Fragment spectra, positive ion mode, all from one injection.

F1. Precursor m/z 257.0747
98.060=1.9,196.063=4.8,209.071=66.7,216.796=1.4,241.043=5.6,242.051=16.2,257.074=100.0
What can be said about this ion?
Likely formula C14H12N2OS ([M+H]+, ion C14H13N2OS+). Confidence 0.98. RT 6.0 min.
Assigned peaks: 209.071 C13H9N2O+ loss of CH4S; 241.043 C13H9N2OS+ loss of CH4; 242.051 C13H10N2OS+•; 257.074 precursor

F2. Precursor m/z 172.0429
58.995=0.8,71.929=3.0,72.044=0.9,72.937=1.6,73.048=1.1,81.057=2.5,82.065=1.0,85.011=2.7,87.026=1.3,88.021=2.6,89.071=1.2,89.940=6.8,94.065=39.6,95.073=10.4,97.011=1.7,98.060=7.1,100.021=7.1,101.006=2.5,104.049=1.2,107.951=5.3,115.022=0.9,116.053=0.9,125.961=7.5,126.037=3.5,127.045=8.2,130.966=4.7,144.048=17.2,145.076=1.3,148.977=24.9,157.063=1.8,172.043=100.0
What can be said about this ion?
Composition C7H10NO2S+; not identified further. Confidence 0.97. RT 6.0 min.
Assigned peaks: 85.011 C4H5S+ loss of C3H5NO2; 88.021 C3H6NS+ loss of C4H4O2; 94.065 C6H8N+ loss of CH2O2S; 97.011 C5H5S+ loss of C2H5NO2; 98.060 C5H8NO+ loss of C2H2OS; 100.021 C4H6NS+ loss of C3H4O2; 101.006 C4H5OS+ loss of C3H5NO; 126.037 C6H8NS+ loss of CH2O2; 144.048 C6H10NOS+ loss of CO; 172.043 precursor

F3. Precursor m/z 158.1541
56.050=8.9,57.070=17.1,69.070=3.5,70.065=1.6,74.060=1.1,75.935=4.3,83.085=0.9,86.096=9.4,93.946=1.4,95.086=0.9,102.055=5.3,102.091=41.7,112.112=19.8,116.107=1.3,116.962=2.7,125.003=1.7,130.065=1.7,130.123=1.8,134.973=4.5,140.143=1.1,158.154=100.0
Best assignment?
Likely formula C9H19NO ([M+H]+, ion C9H20NO+). Confidence 0.90. RT 6.0 min.
Assigned peaks: 56.050 C3H6N+; 57.070 C4H9+; 69.070 C5H9+ loss of C4H11NO; 86.096 C5H12N+ loss of C4H8O; 102.091 C5H12NO+ loss of C4H8; 112.112 C7H14N+ loss of C2H6O; 130.123 C7H16NO+ loss of C2H4; 158.154 precursor

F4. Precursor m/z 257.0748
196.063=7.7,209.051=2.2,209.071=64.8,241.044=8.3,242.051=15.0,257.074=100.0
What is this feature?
Likely formula C14H12N2OS ([M+H]+, ion C14H13N2OS+). Confidence 0.98. RT 6.1 min.
Assigned peaks: 196.063 C12H8N2O+•; 209.071 C13H9N2O+ loss of CH4S; 241.044 C13H9N2OS+ loss of CH4; 242.051 C13H10N2OS+•; 257.074 precursor

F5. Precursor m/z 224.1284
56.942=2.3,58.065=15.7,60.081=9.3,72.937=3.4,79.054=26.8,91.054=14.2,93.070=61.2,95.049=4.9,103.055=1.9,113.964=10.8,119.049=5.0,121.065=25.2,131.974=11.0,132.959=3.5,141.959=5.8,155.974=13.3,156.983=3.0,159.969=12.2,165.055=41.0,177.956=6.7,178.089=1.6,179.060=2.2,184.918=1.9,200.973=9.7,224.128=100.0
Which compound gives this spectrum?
Composition C12H18NO3+; not identified further. Confidence 1.00. RT 6.1 min.
Assigned peaks: 58.065 C3H8N+; 60.081 C3H10N+; 79.054 C6H7+; 91.054 C7H7+; 93.070 C7H9+; 95.049 C6H7O+; 119.049 C8H7O+; 121.065 C8H9O+; 165.055 C9H9O3+ loss of C3H9N; 224.128 precursor

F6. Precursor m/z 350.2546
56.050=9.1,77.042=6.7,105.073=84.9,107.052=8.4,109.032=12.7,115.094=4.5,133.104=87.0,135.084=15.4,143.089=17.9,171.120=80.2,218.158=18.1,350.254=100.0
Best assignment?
Unknown. RT 6.1 min.

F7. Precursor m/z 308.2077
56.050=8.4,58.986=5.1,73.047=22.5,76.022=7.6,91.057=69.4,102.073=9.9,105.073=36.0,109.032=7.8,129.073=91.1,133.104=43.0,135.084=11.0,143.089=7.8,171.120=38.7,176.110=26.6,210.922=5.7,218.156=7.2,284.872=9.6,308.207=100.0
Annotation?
No annotation. RT 6.1 min.

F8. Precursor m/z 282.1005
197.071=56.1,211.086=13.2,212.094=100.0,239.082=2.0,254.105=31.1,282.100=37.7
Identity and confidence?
Not annotated. RT 6.2 min.

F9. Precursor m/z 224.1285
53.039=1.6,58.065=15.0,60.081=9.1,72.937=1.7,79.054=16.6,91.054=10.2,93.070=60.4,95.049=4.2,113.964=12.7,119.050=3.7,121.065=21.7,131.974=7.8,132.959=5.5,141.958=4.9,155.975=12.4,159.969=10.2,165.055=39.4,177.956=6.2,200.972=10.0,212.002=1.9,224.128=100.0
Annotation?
Composition C12H18NO3+; not identified further. Confidence 1.00. RT 6.2 min.
Assigned peaks: 58.065 C3H8N+; 60.081 C3H10N+; 79.054 C6H7+; 91.054 C7H7+; 93.070 C7H9+; 95.049 C6H7O+; 119.050 C8H7O+; 121.065 C8H9O+; 165.055 C9H9O3+ loss of C3H9N; 224.128 precursor

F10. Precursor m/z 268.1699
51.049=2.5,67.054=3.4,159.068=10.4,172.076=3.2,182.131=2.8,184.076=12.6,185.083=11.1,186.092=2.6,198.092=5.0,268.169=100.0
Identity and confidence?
Formula C18H21NO ([M+H]+), rings plus double bonds: 9. No structure assigned. RT 6.2 min.
Assigned peaks: 67.054 C5H7+; 159.068 C10H9NO+•; 172.076 C11H10NO+ loss of C7H12; 184.076 C12H10NO+ loss of C6H12; 185.083 C12H11NO+•; 186.092 C12H12NO+ loss of C6H10; 198.092 C13H12NO+ loss of C5H10; 268.169 precursor

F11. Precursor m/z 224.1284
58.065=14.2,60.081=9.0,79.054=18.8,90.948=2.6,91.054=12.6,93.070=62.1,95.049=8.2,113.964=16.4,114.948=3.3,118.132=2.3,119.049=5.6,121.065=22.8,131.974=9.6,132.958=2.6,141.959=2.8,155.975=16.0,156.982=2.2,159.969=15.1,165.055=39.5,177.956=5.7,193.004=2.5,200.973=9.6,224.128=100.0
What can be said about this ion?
Composition C12H18NO3+; not identified further. Confidence 1.00. RT 6.3 min.
Assigned peaks: 58.065 C3H8N+; 60.081 C3H10N+; 79.054 C6H7+; 91.054 C7H7+; 93.070 C7H9+; 95.049 C6H7O+; 119.049 C8H7O+; 121.065 C8H9O+; 165.055 C9H9O3+ loss of C3H9N; 224.128 precursor

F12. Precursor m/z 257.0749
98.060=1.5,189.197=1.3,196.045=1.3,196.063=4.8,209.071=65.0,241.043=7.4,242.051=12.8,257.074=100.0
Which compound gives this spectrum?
Likely formula C14H12N2OS ([M+H]+, ion C14H13N2OS+). Confidence 0.98. RT 6.3 min.
Assigned peaks: 209.071 C13H9N2O+ loss of CH4S; 241.043 C13H9N2OS+ loss of CH4; 242.051 C13H10N2OS+•; 257.074 precursor

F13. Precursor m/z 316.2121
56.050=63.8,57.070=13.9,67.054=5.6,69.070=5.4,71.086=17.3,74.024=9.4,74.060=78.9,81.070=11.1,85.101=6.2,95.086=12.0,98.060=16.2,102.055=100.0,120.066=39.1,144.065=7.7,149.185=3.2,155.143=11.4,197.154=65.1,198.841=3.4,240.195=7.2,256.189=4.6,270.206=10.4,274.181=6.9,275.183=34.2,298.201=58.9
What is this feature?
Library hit: C(=O)(CCCCCCCCC)CC(=O)NC(CCO)C(=O)O; C16H29NO5; [M+H]+. RT 6.4 min.
Assigned peaks: 56.050 C3H6N+; 57.070 C4H9+ from *CCCC; 67.054 C5H7+; 69.070 C5H9+; 71.086 C5H11+ from *CCCCC; 74.024 C2H4NO2+; 74.060 C3H8NO+; 81.070 C6H9+; 85.101 C6H13+ from *CCCCCC; 95.086 C7H11+; 98.060 C5H8NO+; 102.055 C4H8NO2+; 120.066 C4H10NO3+ from *NC(CCO)C(=O)O; 144.065 C6H10NO3+; 155.143 C10H19O+ from *C(=O)CCCCCCCCC; 197.154 C12H21O2+ from *C(=O)CC(=O)CCCCCCCCC; 240.195 C14H26NO2+ loss of C2H4O3; 270.206 C15H28NO3+ loss of CH2O2; 298.201 C16H28NO4+ loss of H2O

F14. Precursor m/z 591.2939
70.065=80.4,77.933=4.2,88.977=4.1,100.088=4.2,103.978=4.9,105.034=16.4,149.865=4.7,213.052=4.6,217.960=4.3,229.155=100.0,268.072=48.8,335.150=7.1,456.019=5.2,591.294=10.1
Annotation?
Unknown. RT 6.4 min.

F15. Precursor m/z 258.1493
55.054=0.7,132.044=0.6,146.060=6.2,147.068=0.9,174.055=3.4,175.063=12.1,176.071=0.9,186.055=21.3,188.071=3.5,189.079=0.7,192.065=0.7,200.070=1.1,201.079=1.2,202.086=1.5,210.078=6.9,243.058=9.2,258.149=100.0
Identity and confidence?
Likely formula C16H19NO2 ([M+H]+, ion C16H20NO2+). Likely class: Quinolines and derivatives. Confidence 0.93. RT 6.4 min.
Ranked candidates for C16H19NO2 [M+H]+: CCCCCC=Cc1[nH]c2ccccc2c(=O)c1O (in silico), p=0.11; 3-[(E)-hept-2-enyl]-1-hydroxyquinolin-4-one, CCCCC=CCc1cn(O)c2ccccc2c1=O, p=0.10; other, p=0.79
Assigned peaks: 146.060 C9H8NO+; 174.055 C10H8NO2+ loss of C6H12; 175.063 C10H9NO2+•; 176.071 C10H10NO2+ loss of C6H10; 186.055 C11H8NO2+ loss of C5H12; 188.071 C11H10NO2+ loss of C5H10; 200.070 C12H10NO2+ loss of C4H10; 202.086 C12H12NO2+ loss of C4H8; 258.149 precursor

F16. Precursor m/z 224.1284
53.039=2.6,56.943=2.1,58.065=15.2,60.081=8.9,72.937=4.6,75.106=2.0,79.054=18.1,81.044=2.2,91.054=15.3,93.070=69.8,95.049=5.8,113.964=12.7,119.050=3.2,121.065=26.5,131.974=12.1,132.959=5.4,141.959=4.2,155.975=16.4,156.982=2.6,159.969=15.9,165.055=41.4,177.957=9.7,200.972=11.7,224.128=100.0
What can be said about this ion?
Composition C12H18NO3+; not identified further. Confidence 1.00. RT 6.4 min.
Assigned peaks: 58.065 C3H8N+; 60.081 C3H10N+; 79.054 C6H7+; 91.054 C7H7+; 93.070 C7H9+; 95.049 C6H7O+; 119.050 C8H7O+; 121.065 C8H9O+; 165.055 C9H9O3+ loss of C3H9N; 224.128 precursor

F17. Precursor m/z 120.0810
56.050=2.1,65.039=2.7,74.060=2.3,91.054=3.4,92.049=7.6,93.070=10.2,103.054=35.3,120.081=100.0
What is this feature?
Composition C8H10N+; not identified further. Likely class: Organonitrogen compounds. Confidence 1.00. RT 6.4 min.
Assigned peaks: 56.050 C3H6N+ loss of C5H4; 65.039 C5H5+ loss of C3H5N; 91.054 C7H7+ loss of CH3N; 92.049 C6H6N+ loss of C2H4; 93.070 C7H9+ loss of HCN; 103.054 C8H7+ loss of NH3; 120.081 precursor

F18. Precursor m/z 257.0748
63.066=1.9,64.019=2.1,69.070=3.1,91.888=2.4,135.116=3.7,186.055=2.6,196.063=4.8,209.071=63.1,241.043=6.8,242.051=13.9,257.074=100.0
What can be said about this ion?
Likely formula C14H12N2OS ([M+H]+, ion C14H13N2OS+). Confidence 0.97. RT 6.5 min.
Assigned peaks: 209.071 C13H9N2O+ loss of CH4S; 241.043 C13H9N2OS+ loss of CH4; 242.051 C13H10N2OS+•; 257.074 precursor

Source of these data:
Organism: Pseudomonas aeruginosa
Acquired on: Q Exactive
This injection: medium: Lysogeny Broth (LB); health: cystic fibrosis clinical isolate; extract: ethanol; material: culture; strain: isolate VVP3
Title: P aeruginosa specialized metabolome
Keywords: cystic fibrosis, pseudomonas
